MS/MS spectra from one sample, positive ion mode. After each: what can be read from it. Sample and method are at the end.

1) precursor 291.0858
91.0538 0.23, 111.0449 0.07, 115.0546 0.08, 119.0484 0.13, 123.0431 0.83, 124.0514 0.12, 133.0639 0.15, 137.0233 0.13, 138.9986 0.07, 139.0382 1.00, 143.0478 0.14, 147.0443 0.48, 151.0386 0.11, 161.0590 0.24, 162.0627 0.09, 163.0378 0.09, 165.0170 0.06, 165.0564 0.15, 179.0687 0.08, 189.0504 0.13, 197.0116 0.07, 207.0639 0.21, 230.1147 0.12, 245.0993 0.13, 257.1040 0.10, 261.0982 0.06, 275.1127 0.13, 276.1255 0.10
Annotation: C15H14O6, [M+H]+: epicatechin or an isomer (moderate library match). Oc1ccc(C2Oc3cc(O)cc(O)c3CC2O)cc1O Could also be 3`,4,4`,5,7-Pentahydroxyflavan (Oc1cc(O)c2c(c1)OC(c1ccc(O)c(O)c1)CC2O). RT 2.0 min.
Peak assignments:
- m/z 111.0449 C6H7O2+
- m/z 115.0546 C9H7+
- m/z 119.0484 C8H7O+
- m/z 123.0431 C7H7O2+
- m/z 124.0514 C7H8O2+•
- m/z 133.0639 C9H9O+
- m/z 137.0233 C7H5O3+
- m/z 139.0382 C7H7O3+
- m/z 147.0443 C9H7O2+
- m/z 151.0386 C8H7O3+
- m/z 161.0590 C10H9O2+

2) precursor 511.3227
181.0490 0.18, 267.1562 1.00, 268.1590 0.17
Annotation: Ion formula C26H48NaO8+; adduct and structure open. Confidence 0.98. RT 2.9 min.
Peak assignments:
- m/z 181.0490 C9H9O4+
- m/z 267.1562 C13H24NaO4+

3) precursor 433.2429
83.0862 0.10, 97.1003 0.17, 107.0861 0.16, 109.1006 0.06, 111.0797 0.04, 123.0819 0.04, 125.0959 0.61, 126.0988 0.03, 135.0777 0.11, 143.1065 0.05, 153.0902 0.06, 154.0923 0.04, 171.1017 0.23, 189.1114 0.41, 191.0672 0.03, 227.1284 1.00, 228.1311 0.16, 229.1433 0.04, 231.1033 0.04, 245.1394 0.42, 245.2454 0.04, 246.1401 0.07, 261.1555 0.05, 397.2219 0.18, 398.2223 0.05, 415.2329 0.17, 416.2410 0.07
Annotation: Tentative composition C21H37O9+. RT 4.3 min.
Peak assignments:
- m/z 83.0862 C6H11+
- m/z 97.1003 C7H13+
- m/z 107.0861 C8H11+
- m/z 109.1006 C8H13+
- m/z 111.0797 C7H11O+
- m/z 125.0959 C8H13O+
- m/z 143.1065 C8H15O2+
- m/z 153.0902 C9H13O2+
- m/z 171.1017 C9H15O3+
- m/z 189.1114 C9H17O4+
- m/z 227.1284 C12H19O4+
- m/z 229.1433 C12H21O4+
- m/z 245.1394 C12H21O5+
- m/z 397.2219 C21H33O7+ loss of 2 H2O
- m/z 415.2329 C21H35O8+ loss of H2O

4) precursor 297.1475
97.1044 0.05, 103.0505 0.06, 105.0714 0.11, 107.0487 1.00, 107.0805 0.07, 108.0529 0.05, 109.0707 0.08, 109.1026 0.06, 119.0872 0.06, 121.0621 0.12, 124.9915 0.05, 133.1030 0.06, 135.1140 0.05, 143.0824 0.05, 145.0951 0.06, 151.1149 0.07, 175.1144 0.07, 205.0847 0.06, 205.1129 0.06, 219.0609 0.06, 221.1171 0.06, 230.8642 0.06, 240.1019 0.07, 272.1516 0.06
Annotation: Ion formula C19H21O3+; adduct and structure open. Confidence 0.93. RT 4.4 min.
Peak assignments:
- m/z 107.0487 C7H7O+
- m/z 205.0847 C12H13O3+ loss of C7H8
- m/z 221.1171 C13H17O3+ loss of C6H4

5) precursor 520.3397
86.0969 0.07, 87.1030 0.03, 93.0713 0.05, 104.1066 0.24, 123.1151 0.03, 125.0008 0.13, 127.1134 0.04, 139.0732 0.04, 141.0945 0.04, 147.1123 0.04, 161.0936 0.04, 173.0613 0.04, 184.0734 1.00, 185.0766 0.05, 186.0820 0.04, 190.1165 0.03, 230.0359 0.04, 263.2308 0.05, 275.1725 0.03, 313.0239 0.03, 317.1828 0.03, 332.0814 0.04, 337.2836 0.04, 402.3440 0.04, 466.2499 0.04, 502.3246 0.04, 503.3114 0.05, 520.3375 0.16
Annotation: [M+H]+ of LPC 18:2, C26H50NO7P (rule-based lipid annotation). Double-bond position and branching are not determined. RT 6.0 min.
Peak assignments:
- m/z 86.0969 C5H12N+
- m/z 104.1066 C5H14NO+
- m/z 125.0008 C2H6O4P+
- m/z 184.0734 C5H15NO4P+
- m/z 503.3114 C26H48O7P+ loss of NH3
- m/z 520.3375 precursor

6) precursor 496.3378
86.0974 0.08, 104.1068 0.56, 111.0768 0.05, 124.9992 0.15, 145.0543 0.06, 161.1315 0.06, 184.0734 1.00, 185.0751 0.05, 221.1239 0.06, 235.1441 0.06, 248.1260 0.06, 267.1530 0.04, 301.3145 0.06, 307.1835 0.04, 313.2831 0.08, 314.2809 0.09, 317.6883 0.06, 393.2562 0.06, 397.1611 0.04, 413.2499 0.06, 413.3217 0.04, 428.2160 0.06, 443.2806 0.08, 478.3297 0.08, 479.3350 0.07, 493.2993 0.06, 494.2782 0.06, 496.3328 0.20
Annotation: Fragments are those of a lysophosphatidylcholine. Mass fits LPC 16:0, C24H50NO7P, as [M+H]+. RT 6.3 min.
Peak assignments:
- m/z 86.0974 C5H12N+
- m/z 104.1068 C5H14NO+
- m/z 124.9992 C2H6O4P+
- m/z 184.0734 C5H15NO4P+
- m/z 393.2562 C23H38O3P+
- m/z 478.3297 C24H49NO6P+ loss of H2O

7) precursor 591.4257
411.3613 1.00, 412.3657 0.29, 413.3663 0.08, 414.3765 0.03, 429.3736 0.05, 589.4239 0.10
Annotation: Likely formula C35H58O7 ([M+H]+, ion C35H59O7+). Confidence 0.92. RT 7.2 min.
Peak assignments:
- m/z 411.3613 C29H47O+
- m/z 429.3736 C29H49O2+
Possible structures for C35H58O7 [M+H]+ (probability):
- CCC(CCC(C)C1CCC2C3C(=O)C=C4CC(OC5OC(CO)C(O)C(O)C5O)CCC4(C)C3CCC12C)C(C)C, p=0.47
- none of these, p=0.53

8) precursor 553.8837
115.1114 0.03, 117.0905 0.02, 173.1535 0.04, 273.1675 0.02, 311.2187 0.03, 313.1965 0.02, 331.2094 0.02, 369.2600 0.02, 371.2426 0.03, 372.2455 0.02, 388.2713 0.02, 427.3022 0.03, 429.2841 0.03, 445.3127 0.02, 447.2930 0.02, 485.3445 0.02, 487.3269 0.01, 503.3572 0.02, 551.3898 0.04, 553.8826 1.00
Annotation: No confident match or formula. RT 8.2 min.

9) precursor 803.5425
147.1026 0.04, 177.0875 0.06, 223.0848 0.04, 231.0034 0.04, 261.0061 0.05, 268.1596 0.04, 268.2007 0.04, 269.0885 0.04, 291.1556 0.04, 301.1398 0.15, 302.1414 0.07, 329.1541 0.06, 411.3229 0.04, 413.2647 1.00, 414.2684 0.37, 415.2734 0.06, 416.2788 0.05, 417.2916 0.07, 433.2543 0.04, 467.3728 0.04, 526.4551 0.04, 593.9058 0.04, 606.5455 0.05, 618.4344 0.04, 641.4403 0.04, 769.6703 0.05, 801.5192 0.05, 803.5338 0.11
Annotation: Ion formula C48H76NaO8+; adduct and structure open. Confidence 0.98. RT 8.3 min.
Peak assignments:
- m/z 301.1398 C16H22NaO4+
- m/z 329.1541 C23H21O2+
- m/z 411.3229 C26H44NaO2+
- m/z 413.2647 C24H38NaO4+

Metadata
Source: Homo sapiens
MS platform: maXis
Preparation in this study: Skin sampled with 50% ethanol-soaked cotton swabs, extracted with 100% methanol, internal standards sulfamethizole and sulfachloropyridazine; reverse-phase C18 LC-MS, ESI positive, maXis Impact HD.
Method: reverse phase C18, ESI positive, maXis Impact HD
Material: hand skin swab
Clinical group: transplant recipients, chronic illness
Treatment: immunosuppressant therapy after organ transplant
Time: lab visit
Extract: methanol 100%
Side: Right
Title: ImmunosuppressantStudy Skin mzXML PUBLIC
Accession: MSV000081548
